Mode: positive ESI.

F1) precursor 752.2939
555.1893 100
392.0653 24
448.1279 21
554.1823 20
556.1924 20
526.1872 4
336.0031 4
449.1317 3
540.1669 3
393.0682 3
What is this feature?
No annotation. Elutes at 5.4 min.

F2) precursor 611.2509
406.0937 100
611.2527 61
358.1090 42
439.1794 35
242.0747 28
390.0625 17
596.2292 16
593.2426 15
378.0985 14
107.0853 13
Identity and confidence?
C29H33F2N8O5+ fits the precursor and fragments; [M+H]+ of C29H32F2N8O5. Structure not assigned. Elutes at 5.6 min.
Assigned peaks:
m/z 107.0853 C8H11+
m/z 378.0985 C19H13FN5O3+
m/z 593.2426 C29H31F2N8O4+
m/z 596.2292 C28H30F2N8O5+•
m/z 611.2527 C29H33F2N8O5+ precursor

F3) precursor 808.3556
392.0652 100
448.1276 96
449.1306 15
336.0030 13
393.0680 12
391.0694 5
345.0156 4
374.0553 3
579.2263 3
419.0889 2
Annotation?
Not annotated. Elutes at 6.0 min.

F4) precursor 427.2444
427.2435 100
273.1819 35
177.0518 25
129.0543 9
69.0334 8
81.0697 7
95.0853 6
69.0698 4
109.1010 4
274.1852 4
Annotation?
Likely formula C24H36O5 ([M+Na]+, ion C24H36NaO5+). (p = 0.95). Elutes at 6.8 min.
Assigned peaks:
m/z 69.0334 C4H5O+
m/z 69.0698 C5H9+
m/z 81.0697 C6H9+
m/z 95.0853 C7H11+
m/z 109.1010 C8H13+
m/z 129.0543 C6H9O3+
m/z 177.0518 C8H10NaO3+
m/z 273.1819 C16H26NaO2+
m/z 427.2435 C24H36NaO5+ precursor

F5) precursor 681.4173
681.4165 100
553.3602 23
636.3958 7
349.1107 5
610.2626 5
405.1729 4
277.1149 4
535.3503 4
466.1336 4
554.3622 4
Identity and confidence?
Likely formula C36H58N4O7 ([M+Na]+, ion C36H58N4NaO7+). (p = 0.90). Elutes at 7.1 min.
Structure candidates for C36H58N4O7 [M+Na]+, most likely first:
Fusaristatin A, C=C1NC(=O)C(C)C(CCC(C)C(=O)C=CC(C)=CCCC(C)CCCCCC)OC(=O)C(CCC(N)=O)NC(=O)C(C)CNC1=O (0.50)
not listed (0.50)
Assigned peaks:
m/z 277.1149 C12H18N2NaO4+
m/z 349.1107 C13H18N4NaO6+
m/z 405.1729 C17H26N4NaO6+
m/z 636.3958 C35H55N3NaO6+
m/z 681.4165 C36H58N4NaO7+ precursor

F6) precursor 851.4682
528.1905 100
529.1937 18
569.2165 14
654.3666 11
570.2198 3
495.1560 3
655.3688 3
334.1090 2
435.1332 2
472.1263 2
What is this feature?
No annotation. Elutes at 7.2 min.

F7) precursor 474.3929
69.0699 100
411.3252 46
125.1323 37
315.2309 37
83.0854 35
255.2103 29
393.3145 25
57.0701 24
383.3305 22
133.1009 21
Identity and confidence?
Likely formula C30H48O3 ([M+NH4]+, ion C30H52NO3+). (p = 0.76). Elutes at 8.1 min.
Assigned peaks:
m/z 57.0701 C4H9+
m/z 69.0699 C5H9+
m/z 83.0854 C6H11+
m/z 125.1323 C9H17+
m/z 133.1009 C10H13+
m/z 255.2103 C19H27+
m/z 315.2309 C21H31O2+
m/z 383.3305 C27H43O+
m/z 393.3145 C28H41O+
m/z 411.3252 C28H43O2+

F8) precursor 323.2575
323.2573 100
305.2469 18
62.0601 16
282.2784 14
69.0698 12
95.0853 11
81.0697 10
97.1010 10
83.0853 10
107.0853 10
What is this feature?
Ion formula C20H35O3+; adduct and structure open. (p = 1.00). Elutes at 8.1 min.
Assigned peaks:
m/z 69.0698 C5H9+
m/z 81.0697 C6H9+
m/z 83.0853 C6H11+
m/z 95.0853 C7H11+
m/z 97.1010 C7H13+
m/z 107.0853 C8H11+
m/z 305.2469 C20H33O2+
m/z 323.2573 C20H35O3+ precursor

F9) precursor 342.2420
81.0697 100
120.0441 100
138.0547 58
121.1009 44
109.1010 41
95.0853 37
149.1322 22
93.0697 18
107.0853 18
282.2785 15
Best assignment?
Ion formula C22H32NO2+; adduct and structure open. (p = 1.00). Elutes at 8.3 min.
Assigned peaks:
m/z 81.0697 C6H9+
m/z 93.0697 C7H9+
m/z 95.0853 C7H11+
m/z 107.0853 C8H11+
m/z 109.1010 C8H13+
m/z 120.0441 C7H6NO+
m/z 138.0547 C7H8NO2+
m/z 149.1322 C11H17+

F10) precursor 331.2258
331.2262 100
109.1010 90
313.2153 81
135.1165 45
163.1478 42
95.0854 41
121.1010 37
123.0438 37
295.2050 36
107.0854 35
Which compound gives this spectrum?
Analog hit: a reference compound | CC(C=O)=CCCC(C)C1CCC(C)C12CC=C(C)C(O)C2 | [M+H-H2O]+ | delta +43.9898 | +CO2. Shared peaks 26, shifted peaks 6. Ion formula C21H31O3+. The link is tentative. Elutes at 8.7 min.
Assigned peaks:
m/z 95.0854 C7H11+
m/z 107.0854 C8H11+
m/z 109.1010 C8H13+
m/z 123.0438 C7H7O2+
m/z 135.1165 C10H15+
m/z 163.1478 C12H19+
m/z 313.2153 C21H29O2+
m/z 331.2262 C21H31O3+ precursor

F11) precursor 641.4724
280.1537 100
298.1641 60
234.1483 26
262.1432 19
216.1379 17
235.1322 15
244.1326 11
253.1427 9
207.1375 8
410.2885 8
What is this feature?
Ion formula probably C35H65N2O8+. (p = 0.67). Elutes at 9.2 min.
Assigned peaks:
m/z 207.1375 C13H19O2+
m/z 216.1379 C14H18NO+
m/z 234.1483 C14H20NO2+
m/z 235.1322 C14H19O3+
m/z 244.1326 C15H18NO2+
m/z 253.1427 C14H21O4+
m/z 262.1432 C15H20NO3+
m/z 280.1537 C15H22NO4+
m/z 298.1641 C15H24NO5+
m/z 410.2885 C23H40NO5+

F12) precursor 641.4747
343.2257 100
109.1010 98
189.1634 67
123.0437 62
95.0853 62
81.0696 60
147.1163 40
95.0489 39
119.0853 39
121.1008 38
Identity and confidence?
Ion formula probably C40H65O6+. (p = 0.65). Elutes at 9.7 min.
Assigned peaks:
m/z 81.0696 C6H9+
m/z 95.0489 C6H7O+
m/z 95.0853 C7H11+
m/z 109.1010 C8H13+
m/z 119.0853 C9H11+
m/z 123.0437 C7H7O2+
m/z 147.1163 C11H15+
m/z 189.1634 C14H21+
m/z 343.2257 C22H31O3+

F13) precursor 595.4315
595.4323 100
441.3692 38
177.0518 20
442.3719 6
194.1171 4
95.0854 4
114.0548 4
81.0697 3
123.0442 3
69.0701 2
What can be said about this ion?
Ion formula C36H60NaO5+; adduct and structure open. Another ion of the same compound would help confirm this. (p = 0.92). Elutes at 10.5 min.
Assigned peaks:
m/z 69.0701 C5H9+
m/z 81.0697 C6H9+
m/z 95.0854 C7H11+
m/z 123.0442 C7H7O2+
m/z 177.0518 C8H10NaO3+
m/z 441.3692 C28H50NaO2+
m/z 595.4323 C36H60NaO5+ precursor

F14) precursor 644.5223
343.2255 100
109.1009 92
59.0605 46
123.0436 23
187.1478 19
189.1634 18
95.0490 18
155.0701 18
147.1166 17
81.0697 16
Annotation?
Likely formula C40H66O5 ([M+NH4]+, ion C40H70NO5+). (p = 0.98). Elutes at 10.8 min.
Assigned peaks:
m/z 81.0697 C6H9+
m/z 95.0490 C6H7O+
m/z 109.1009 C8H13+
m/z 123.0436 C7H7O2+
m/z 147.1166 C11H15+
m/z 155.0701 C8H11O3+
m/z 187.1478 C14H19+
m/z 189.1634 C14H21+
m/z 343.2255 C22H31O3+

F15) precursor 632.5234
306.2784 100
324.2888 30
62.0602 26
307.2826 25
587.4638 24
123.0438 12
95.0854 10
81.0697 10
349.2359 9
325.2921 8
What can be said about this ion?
Precursor ion composition C39H70NO5+; no structure assigned. Elutes at 10.8 min.
Assigned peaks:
m/z 62.0602 C2H8NO+
m/z 81.0697 C6H9+
m/z 95.0854 C7H11+
m/z 123.0438 C7H7O2+
m/z 306.2784 C20H36NO+
m/z 324.2888 C20H38NO2+
m/z 349.2359 C21H33O4+
m/z 587.4638 C37H63O5+

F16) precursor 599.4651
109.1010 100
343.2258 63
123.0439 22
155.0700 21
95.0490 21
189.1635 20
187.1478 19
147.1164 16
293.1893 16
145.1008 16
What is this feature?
Ion formula probably C38H63O5+. (p = 0.64). Elutes at 10.9 min.
Assigned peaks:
m/z 95.0490 C6H7O+
m/z 109.1010 C8H13+
m/z 123.0439 C7H7O2+
m/z 145.1008 C11H13+
m/z 147.1164 C11H15+
m/z 155.0700 C8H11O3+
m/z 187.1478 C14H19+
m/z 189.1635 C14H21+
m/z 293.1893 C21H25O+
m/z 343.2258 C22H31O3+

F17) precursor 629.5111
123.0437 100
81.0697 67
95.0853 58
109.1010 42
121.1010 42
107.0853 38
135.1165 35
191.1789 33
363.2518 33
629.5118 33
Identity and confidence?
Ion formula C40H69O5+; adduct and structure open. (p = 0.93). Elutes at 11.8 min.
Assigned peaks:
m/z 81.0697 C6H9+
m/z 95.0853 C7H11+
m/z 107.0853 C8H11+
m/z 109.1010 C8H13+
m/z 123.0437 C7H7O2+
m/z 135.1165 C10H15+
m/z 191.1789 C14H23+
m/z 363.2518 C22H35O4+
m/z 629.5118 C40H69O5+ precursor

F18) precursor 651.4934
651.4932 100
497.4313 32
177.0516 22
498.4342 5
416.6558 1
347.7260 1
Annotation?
Ion formula C40H68NaO5+; adduct and structure open. Another ion of the same compound would help confirm this. (p = 0.91). Elutes at 11.9 min.
Assigned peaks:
m/z 177.0516 C8H10NaO3+
m/z 497.4313 C32H58NaO2+
m/z 651.4932 C40H68NaO5+ precursor

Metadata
Species: Alternaria
MS platform: Q Exactive
Preparation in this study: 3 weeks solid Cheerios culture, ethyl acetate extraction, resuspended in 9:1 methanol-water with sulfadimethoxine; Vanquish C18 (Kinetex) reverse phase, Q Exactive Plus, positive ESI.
Sample metadata: extract: ethyl acetate; method: C18 reverse phase, positive ESI, Q Exactive; time: 3 weeks; material: fungal culture extract
Study: Chemical and Genetic Fungal Diversity
Tags: LCMS, ALTERNARIA
